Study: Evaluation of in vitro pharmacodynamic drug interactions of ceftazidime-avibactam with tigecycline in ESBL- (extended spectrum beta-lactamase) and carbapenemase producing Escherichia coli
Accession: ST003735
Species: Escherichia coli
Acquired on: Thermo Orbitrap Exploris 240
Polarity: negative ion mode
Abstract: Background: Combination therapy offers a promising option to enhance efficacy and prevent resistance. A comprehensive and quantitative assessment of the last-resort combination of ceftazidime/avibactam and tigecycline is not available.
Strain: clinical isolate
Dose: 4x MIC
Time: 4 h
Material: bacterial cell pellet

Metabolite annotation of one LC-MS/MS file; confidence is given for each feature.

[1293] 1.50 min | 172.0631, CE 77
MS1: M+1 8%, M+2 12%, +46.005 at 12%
strong (>30%): 65.0147 [C3HN2- loss of C5H5N3] 106.0414 [C5H4N3- loss of C3H2N2] 130.0414 [C7H4N3- loss of CH2N2] 172.0630 [precursor]
medium (5-30%): 41.0145 66.0100 89.0149 114.9903 118.0414 [C6H4N3- loss of C2H2N2] 129.0334 131.0365 145.0527 [C7H5N4- loss of HCN]
What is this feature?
The ion is C8H6N5-.

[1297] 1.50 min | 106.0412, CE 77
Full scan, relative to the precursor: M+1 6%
strong (>30%): 41.0146 106.0413 [precursor]
medium (5-30%): 64.0194 [C4H2N- loss of CH2N2] 65.0147 [C3HN2- loss of C2H3N]
Which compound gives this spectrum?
Likely formula C5H5N3 ([M-H]-, ion C5H4N3-).
Structure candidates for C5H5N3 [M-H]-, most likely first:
- 6% 5-ethynyl-1H-imidazol-2-amine, C#Cc1cnc(N)[nH]1
- 4% CC(CC#N)=NC#N (in silico)
- 90% not listed

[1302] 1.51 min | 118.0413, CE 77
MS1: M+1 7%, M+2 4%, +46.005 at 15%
strong (>30%): 50.0038 [C3N- loss of C3H4N2] 52.0193 [C3H2N- loss of C3H2N2] 64.0193 [C4H2N- loss of C2H2N2] 65.0146 [C3HN2- loss of C3H3N] 77.0146 [C4HN2- loss of C2H3N] 91.0303 [C5H3N2- loss of HCN] 100.9263 118.0413 [precursor]
medium (5-30%): 41.0146 66.0105 91.0136
Best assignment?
The ion is C6H4N3-.

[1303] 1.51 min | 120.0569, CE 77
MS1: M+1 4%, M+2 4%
strong (>30%): 120.0570 [precursor]
medium (5-30%): 41.0146 65.0147 [C3HN2- loss of C3H5N]
weak (<5%): 41.9986 64.0067 [C3N2-•] 76.9703 77.9695 78.9695 79.0303 [C4H3N2- loss of C2H3N] 90.0100 [C4N3- loss of C2H6] 93.0096 105.0334 [C5H3N3-•]
Identity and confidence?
The ion is C6H6N3-.

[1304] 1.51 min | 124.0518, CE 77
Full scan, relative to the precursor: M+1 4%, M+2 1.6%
strong (>30%): 41.0146 82.0412 [C3H4N3- loss of C2H2O] 124.0518 [precursor]
medium (5-30%): 41.9987 [CNO- loss of C4H6N2] 65.0146 [C3HN2- loss of C2H5NO] 66.0101 82.0303 [C4H4NO- loss of CH2N2]
weak (<5%): 87.0238 89.8792
Identity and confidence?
The ion is C5H6N3O-.

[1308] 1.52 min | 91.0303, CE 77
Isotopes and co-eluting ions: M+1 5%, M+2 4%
strong (>30%): 50.0037 [C3N- loss of C2H3N] 91.0303 [precursor]
medium (5-30%): 40.0192 64.0068 [C3N2-•] 64.0194 [C4H2N- loss of HCN]
Best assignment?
The ion is C5H3N2-.

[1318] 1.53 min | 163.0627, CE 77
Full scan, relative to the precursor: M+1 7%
strong (>30%): 121.0521 [C5H5N4- loss of C2H2O]
medium (5-30%): 41.0147 82.0412 [C3H4N3- loss of C4H3NO] 136.0518 [C6H6N3O- loss of HCN] 163.0624 [precursor]
weak (<5%): 41.9986 [CNO- loss of C6H7N3] 65.0147 66.0100 68.0767 72.0152 84.9016 91.0555 95.0617 [C5H7N2- loss of C2N2O] 118.9927 120.0346 120.0442 120.0571 122.0365
Identity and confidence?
Likely formula C7H8N4O ([M-H]-, ion C7H7N4O-).
Structure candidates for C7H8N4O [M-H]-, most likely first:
- 13% 2,5-dimethyl-1H-[1,2,4]triazolo[1,5-a]pyrimidin-7-one, Cc1cc(=O)n2[nH]c(C)nc2n1
- 3% 2-amino-5-methyl-6H-pyrazolo[1,5-a]pyrimidin-7-one, CC1=Nc2cc(N)nn2C(=O)C1
- 84% not listed

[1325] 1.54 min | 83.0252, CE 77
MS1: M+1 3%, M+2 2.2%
strong (>30%): 41.0146 83.0253 [precursor]
medium (5-30%): 40.0067 68.0018 [C2N2O-•]
weak (<5%): 41.9986 [CNO- loss of C2H3N]
Annotation?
Likely formula C3H4N2O ([M-H]-, ion C3H3N2O-).
Structure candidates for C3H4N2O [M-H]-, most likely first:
- 43% N-cyanoacetamide, CC(=O)NC#N
- 57% not listed

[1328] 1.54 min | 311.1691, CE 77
strong (>30%): 223.2070 [C15H27O- loss of C2O2S] 311.1692 [precursor]
medium (5-30%): 79.9575 119.0504 [C8H7O- loss of C9H20O2S] 183.0123 [C8H7O3S- loss of C9H20] 267.1968 [C16H27O3- loss of CS] 274.8818
weak (<5%): 93.0343 128.8575 167.1436 170.0050 184.0202 197.0293 198.0353 207.1758 214.9139 249.1871 [C16H25O2- loss of CH2OS] 292.8932
Which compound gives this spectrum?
Likely formula C17H28O3S ([M-H]-, ion C17H27O3S-). Likely class: Benzene and substituted derivatives.
Structure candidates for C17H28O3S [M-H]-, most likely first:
- 8% 4-undecan-3-ylbenzenesulfonic acid, CCCCCCCCC(CC)c1ccc(S(=O)(=O)O)cc1
- 8% 4-undecan-2-ylbenzenesulfonic acid, CCCCCCCCCC(C)c1ccc(S(=O)(=O)O)cc1
- 84% not listed

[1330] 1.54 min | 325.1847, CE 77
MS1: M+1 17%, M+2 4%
strong (>30%): 325.1853 [precursor]
medium (5-30%): 79.9575 119.0505 [C8H7O-] 183.0124 [C8H7O3S- loss of C10H22]
weak (<5%): 54.0621 80.9787 93.0346 [C6H5O-] 100.8865 113.0361 170.0058 174.1892 184.0199 [C8H8O3S-•] 197.0277 [C9H9O3S- loss of C9H20] 216.7801
Best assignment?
Likely formula C18H30O3S ([M-H]-, ion C18H29O3S-). Likely class: Benzene and substituted derivatives.
Structure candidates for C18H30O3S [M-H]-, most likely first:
- 14% 4-dodecan-3-ylbenzenesulfonic acid, CCCCCCCCCC(CC)c1ccc(S(=O)(=O)O)cc1
- 5% 2-dodecan-3-ylbenzenesulfonic acid, CCCCCCCCCC(CC)c1ccccc1S(=O)(=O)O
- 5% 4-dodecan-2-ylbenzenesulfonic acid, CCCCCCCCCCC(C)c1ccc(S(=O)(=O)O)cc1
- 76% not listed

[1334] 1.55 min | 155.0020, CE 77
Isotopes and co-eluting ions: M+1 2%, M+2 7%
strong (>30%): 53.9320 59.0139 [C2H3O2- loss of CH4O3S] 76.9702 [CHO2S- loss of C2H6O3] 136.1553
What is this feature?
The ion is C3H7O5S-.

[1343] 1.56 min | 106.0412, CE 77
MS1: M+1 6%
strong (>30%): 41.0146 106.0413 [precursor]
medium (5-30%): 64.0194 [C4H2N- loss of CH2N2] 65.0146 [C3HN2- loss of C2H3N]
weak (<5%): 45.0381 81.0365
Best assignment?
The ion is C5H4N3-.

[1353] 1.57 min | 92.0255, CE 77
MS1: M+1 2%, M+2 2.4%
strong (>30%): 65.0146 [C3HN2- loss of HCN] 92.0256 [precursor]
medium (5-30%): 41.0146 50.0036 [C3N- loss of CH2N2]
weak (<5%): 64.0068
Which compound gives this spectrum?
Likely formula C4H3N3 ([M-H]-, ion C4H2N3-).

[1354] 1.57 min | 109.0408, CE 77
strong (>30%): 67.0303 [C3H3N2- loss of C2H2O] 109.0410 [precursor]
medium (5-30%): 40.0193 [C2H2N- loss of C3H3NO] 41.9987 [CNO- loss of C4H5N] 50.0037 [C3N- loss of C2H5NO] 58.0299 65.0146 [C3HN2- loss of C2H4O] 68.0143 [C3H2NO- loss of C2H3N] 82.0299 [C4H4NO- loss of HCN]
weak (<5%): 41.0145 83.0297 95.1093
What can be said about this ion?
Likely formula C5H6N2O ([M-H]-, ion C5H5N2O-).
Structure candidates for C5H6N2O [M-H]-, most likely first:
- 31% N-[(Z)-2-cyanoethenyl]acetamide, CC(=O)NC=CC#N
- 8% N-(1-cyanoethenyl)acetamide, C=C(C#N)NC(C)=O
- 61% not listed

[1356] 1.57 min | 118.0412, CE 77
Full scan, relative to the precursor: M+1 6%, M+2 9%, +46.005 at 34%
strong (>30%): 50.0037 [C3N- loss of C3H4N2] 64.0194 [C4H2N- loss of C2H2N2] 65.0146 [C3HN2- loss of C3H3N] 77.0147 [C4HN2- loss of C2H3N] 91.0303 [C5H3N2- loss of HCN] 100.9258 118.0412 [precursor]
medium (5-30%): 52.0194 [C3H2N- loss of C3H2N2] 90.0103 [C4N3- loss of C2H4]
What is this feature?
The ion is C6H4N3-.

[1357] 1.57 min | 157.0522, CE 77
strong (>30%): 65.0147 [C3HN2- loss of C5H4N2] 115.0305 130.0414 [C7H4N3- loss of HCN] 157.0523 [precursor]
medium (5-30%): 41.0147 46.0689 59.0139 64.0069 66.0099 89.0150 90.0099 [C4N3- loss of C4H5N] 91.0304 [C5H3N2- loss of C3H2N2] 113.0969 116.0260
weak (<5%): 44.9248 53.0265
Annotation?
Likely formula C8H6N4 ([M-H]-, ion C8H5N4-).
Structure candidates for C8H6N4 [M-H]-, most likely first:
- 34% [3-(cyanoamino)phenyl]cyanamide, N#CNc1cccc(NC#N)c1
- 11% 1H-benzimidazol-2-ylcyanamide, N#CNc1nc2ccccc2[nH]1
- 4% 2-amino-3H-benzimidazole-5-carbonitrile, N#Cc1ccc2nc(N)[nH]c2c1
- 4% [2-(cyanoamino)phenyl]cyanamide, N#CNc1ccccc1NC#N
- 47% not listed

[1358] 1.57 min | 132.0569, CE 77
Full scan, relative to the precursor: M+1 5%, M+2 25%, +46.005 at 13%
strong (>30%): 67.0303 [C3H3N2- loss of C4H3N] 91.0303 [C5H3N2- loss of C2H3N] 132.0570 [precursor]
medium (5-30%): 40.0193 [C2H2N- loss of C5H4N2] 41.0146 50.0038 [C3N- loss of C4H6N2] 64.0069 [C3N2-•] 64.0196 [C4H2N- loss of C3H4N2] 65.0146 [C3HN2- loss of C4H5N] 66.0101 81.0462 90.0105 [C4N3- loss of C3H6] 90.0352 [C6H4N- loss of CH2N2] 105.0461 [C6H5N2- loss of HCN]
weak (<5%): 90.0186
Annotation?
Likely formula C7H7N3 ([M-H]-, ion C7H6N3-).
Structure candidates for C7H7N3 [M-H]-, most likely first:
- 9% imidazo[1,2-a]pyridin-5-amine, Nc1cccc2nccn12
- 8% 1-(1H-pyrrol-2-yl)imidazole, c1c[nH]c(-n2ccnc2)c1
- 3% 1-(1H-pyrrol-3-yl)imidazole, c1cn(-c2cc[nH]c2)cn1
- 80% not listed

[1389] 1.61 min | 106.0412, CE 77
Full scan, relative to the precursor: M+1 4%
strong (>30%): 41.0146 106.0413 [precursor]
medium (5-30%): 64.0194 [C4H2N- loss of CH2N2] 65.0146 [C3HN2- loss of C2H3N]
weak (<5%): 64.0069 79.0302
What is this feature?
The ion is C5H4N3-.

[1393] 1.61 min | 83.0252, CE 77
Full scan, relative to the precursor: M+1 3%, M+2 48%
strong (>30%): 41.0146 83.0253 [precursor]
medium (5-30%): 40.0193 [C2H2N- loss of HNCO] 41.9986 [CNO- loss of C2H3N] 68.0018 [C2N2O-•]
weak (<5%): 40.0067
What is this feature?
Likely formula C3H4N2O ([M-H]-, ion C3H3N2O-).
Structure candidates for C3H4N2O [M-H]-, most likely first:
- 25% N-cyanoacetamide, CC(=O)NC#N
- 75% not listed

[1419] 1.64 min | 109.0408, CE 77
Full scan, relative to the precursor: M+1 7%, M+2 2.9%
strong (>30%): 67.0303 [C3H3N2- loss of C2H2O] 109.0409 [precursor]
medium (5-30%): 40.0194 [C2H2N- loss of C3H3NO] 41.9987 [CNO- loss of C4H5N] 50.0038 [C3N- loss of C2H5NO] 58.0300 65.0147 [C3HN2- loss of C2H4O] 82.0299 [C4H4NO- loss of HCN]
Identity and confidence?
Likely formula C5H6N2O ([M-H]-, ion C5H5N2O-).
Structure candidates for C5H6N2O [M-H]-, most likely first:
- 31% N-[(Z)-2-cyanoethenyl]acetamide, CC(=O)NC=CC#N
- 8% N-(1-cyanoethenyl)acetamide, C=C(C#N)NC(C)=O
- 61% not listed
